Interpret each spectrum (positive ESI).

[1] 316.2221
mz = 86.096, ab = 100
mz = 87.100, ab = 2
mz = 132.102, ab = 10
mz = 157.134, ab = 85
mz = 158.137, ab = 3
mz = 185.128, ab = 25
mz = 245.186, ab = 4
Assigned ions: 185.128 C9H17N2O2+, 157.134 C8H17N2O+, 132.102 C6H14NO2+, 86.096 C5H12N+. C15H30N3O4+; most likely C15H29N3O4 as [M+H]+. No structure assigned. (p = 1.00). RT = 2.8 min.
Possible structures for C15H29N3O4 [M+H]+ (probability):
- Ala-Ile-Ile, CCC(C)C(NC(=O)C(NC(=O)C(C)N)C(C)CC)C(=O)O: 0.08
- Ala-Ile-Leu, CCC(C)C(NC(=O)C(C)N)C(=O)NC(CC(C)C)C(=O)O: 0.06
- Ala-Leu-Ile, CCC(C)C(NC(=O)C(CC(C)C)NC(=O)C(C)N)C(=O)O: 0.05
- Ala-Leu-Leu, CC(C)CC(NC(=O)C(CC(C)C)NC(=O)C(C)N)C(=O)O: 0.03
- other: 0.78

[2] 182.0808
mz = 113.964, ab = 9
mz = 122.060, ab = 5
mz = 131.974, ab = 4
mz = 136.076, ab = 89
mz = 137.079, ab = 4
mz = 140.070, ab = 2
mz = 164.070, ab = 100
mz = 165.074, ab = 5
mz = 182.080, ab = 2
Fragments: 164.070 C9H10NO2+, 136.076 C8H10NO+. The ion is C9H12NO3+. (p = 0.99). RT = 2.8 min

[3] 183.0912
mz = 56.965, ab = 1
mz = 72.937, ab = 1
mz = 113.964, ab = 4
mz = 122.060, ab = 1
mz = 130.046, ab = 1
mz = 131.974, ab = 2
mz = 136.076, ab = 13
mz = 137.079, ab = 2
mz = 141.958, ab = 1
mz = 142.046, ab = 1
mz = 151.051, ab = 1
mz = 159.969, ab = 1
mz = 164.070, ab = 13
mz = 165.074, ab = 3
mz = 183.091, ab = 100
No confident match or formula. RT = 2.8 min

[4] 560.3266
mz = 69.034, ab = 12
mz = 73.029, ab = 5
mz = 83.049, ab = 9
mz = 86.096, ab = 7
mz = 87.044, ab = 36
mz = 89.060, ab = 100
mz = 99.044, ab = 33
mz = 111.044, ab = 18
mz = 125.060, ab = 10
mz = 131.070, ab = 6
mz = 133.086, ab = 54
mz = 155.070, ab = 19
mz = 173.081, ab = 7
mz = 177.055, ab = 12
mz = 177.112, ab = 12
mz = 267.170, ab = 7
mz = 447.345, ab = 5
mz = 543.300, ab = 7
Main product ions: 155.070 C8H11O3+, 111.044 C6H7O2+, 99.044 C5H7O2+, 89.060 C4H9O2+, 87.044 C4H7O2+, 69.034 C4H5O+. C24H50NO13+; most likely C24H46O13 as [M+NH4]+. No structure assigned. (p = 0.98). RT = 2.8 min

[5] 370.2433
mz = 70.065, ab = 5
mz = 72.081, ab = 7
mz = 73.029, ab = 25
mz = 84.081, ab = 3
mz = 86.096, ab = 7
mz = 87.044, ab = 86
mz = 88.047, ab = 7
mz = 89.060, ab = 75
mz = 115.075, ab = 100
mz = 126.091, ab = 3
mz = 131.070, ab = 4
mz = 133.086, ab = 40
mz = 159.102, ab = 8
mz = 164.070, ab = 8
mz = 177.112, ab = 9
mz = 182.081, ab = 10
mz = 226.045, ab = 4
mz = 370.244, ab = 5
Fragment formulas: 115.075 C6H11O2+, 89.060 C4H9O2+, 87.044 C4H7O2+. C16H36NO8+; most likely C16H32O8 as [M+NH4]+. No structure assigned. (p = 0.97). RT = 2.8 min

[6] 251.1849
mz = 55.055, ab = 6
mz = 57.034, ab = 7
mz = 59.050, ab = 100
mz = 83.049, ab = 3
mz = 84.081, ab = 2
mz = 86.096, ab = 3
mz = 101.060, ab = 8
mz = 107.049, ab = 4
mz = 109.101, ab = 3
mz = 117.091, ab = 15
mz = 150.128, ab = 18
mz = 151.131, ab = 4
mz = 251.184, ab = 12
Main product ions: 117.091 C6H13O2+, 59.050 C3H7O+. C12H27O5+; most likely C12H26O5 as [M+H]+. No structure assigned. Likely class: Organooxygen compounds. (p = 0.98). RT = 2.9 min.
Possible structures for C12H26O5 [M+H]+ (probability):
- Tetrapropylene glycol, CC(O)COC(C)COC(C)COC(C)CO: 0.35
- CC(O)COC(C)COCC(C)OCC(C)O: 0.04
- other: 0.61

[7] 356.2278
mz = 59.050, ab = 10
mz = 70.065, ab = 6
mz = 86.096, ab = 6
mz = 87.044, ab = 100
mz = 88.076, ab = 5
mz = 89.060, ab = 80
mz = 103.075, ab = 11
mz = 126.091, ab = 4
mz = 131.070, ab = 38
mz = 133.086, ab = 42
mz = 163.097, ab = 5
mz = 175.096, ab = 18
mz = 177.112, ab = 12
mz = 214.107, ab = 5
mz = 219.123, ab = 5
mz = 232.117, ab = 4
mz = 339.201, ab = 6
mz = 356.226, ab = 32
Peaks explained: 131.070 C6H11O3+, 89.060 C4H9O2+, 87.044 C4H7O2+. C15H34NO8+; most likely C15H30O8 as [M+NH4]+. No structure assigned. (p = 0.91). RT = 2.8 min.
Possible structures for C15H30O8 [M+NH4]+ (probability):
- COCCOCCOCCOCCOCCOCCC(=O)OC: 0.40
- COCCOCCOCCOCCOCCOCCOCC=O: 0.04
- other: 0.56

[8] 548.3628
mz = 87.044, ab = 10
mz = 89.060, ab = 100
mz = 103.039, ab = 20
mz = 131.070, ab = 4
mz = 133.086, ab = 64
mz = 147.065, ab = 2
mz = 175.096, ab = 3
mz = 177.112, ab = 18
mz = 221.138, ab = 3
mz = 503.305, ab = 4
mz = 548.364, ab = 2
Peaks explained: 103.039 C4H7O3+, 89.060 C4H9O2+. C24H54NO12+; most likely C24H50O12 as [M+NH4]+. No structure assigned. Likely class: Organooxygen compounds. (p = 0.95). RT = 2.9 min

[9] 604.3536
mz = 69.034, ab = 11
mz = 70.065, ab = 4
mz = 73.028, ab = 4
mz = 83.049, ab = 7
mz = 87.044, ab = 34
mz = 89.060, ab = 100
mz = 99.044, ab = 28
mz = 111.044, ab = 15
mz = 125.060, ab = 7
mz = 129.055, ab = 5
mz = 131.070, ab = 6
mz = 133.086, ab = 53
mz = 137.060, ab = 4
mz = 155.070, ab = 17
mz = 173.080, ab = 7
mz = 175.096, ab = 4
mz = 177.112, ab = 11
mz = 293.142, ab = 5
Fragments: 99.044 C5H7O2+, 89.060 C4H9O2+, 87.044 C4H7O2+. C26H54NO14+; most likely C26H50O14 as [M+NH4]+. No structure assigned. (p = 0.96). RT = 2.9 min

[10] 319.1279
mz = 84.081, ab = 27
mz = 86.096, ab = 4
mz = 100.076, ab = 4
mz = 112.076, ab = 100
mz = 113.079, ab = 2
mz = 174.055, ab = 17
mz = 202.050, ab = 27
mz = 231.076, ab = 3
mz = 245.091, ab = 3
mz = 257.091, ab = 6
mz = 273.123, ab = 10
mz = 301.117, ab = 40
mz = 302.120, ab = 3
Main product ions: 301.117 C16H17N2O4+, 112.076 C6H10NO+. The ion is C16H19N2O5+. (p = 0.99). RT = 2.7 min

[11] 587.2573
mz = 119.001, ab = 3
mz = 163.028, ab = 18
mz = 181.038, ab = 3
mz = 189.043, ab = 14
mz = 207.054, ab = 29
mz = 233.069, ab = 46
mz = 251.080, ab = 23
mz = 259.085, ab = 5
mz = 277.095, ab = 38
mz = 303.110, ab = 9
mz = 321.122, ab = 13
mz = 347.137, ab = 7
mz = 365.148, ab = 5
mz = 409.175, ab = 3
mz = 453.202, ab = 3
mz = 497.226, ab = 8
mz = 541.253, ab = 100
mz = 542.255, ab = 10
Unassigned. RT = 2.9 min

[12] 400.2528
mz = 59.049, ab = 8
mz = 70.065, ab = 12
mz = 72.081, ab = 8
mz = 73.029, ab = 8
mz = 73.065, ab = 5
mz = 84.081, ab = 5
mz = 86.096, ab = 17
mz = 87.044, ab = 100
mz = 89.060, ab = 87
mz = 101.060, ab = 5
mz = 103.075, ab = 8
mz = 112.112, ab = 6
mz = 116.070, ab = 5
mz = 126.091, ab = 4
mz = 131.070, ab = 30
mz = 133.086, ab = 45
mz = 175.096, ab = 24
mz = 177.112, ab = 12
Main product ions: 175.096 C8H15O4+, 131.070 C6H11O3+, 89.060 C4H9O2+, 87.044 C4H7O2+. C17H38NO9+; most likely C17H34O9 as [M+NH4]+. No structure assigned. (p = 0.96). RT = 2.9 min.
Possible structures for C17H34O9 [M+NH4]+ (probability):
- COCCOCCOCCOCCOCCOCCOCCC(=O)OC: 0.30
- other: 0.70

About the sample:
Source: Homo sapiens
Mass spectrometer: Q Exactive
Study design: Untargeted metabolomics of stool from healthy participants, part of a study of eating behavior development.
Material: stool
Clinical group: healthy
Extract: ethanol-water (9:1)
Method: C18 RP-UHPLC, Q Exactive, positive mode
Project: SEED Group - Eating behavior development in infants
Tags: Metabolomics
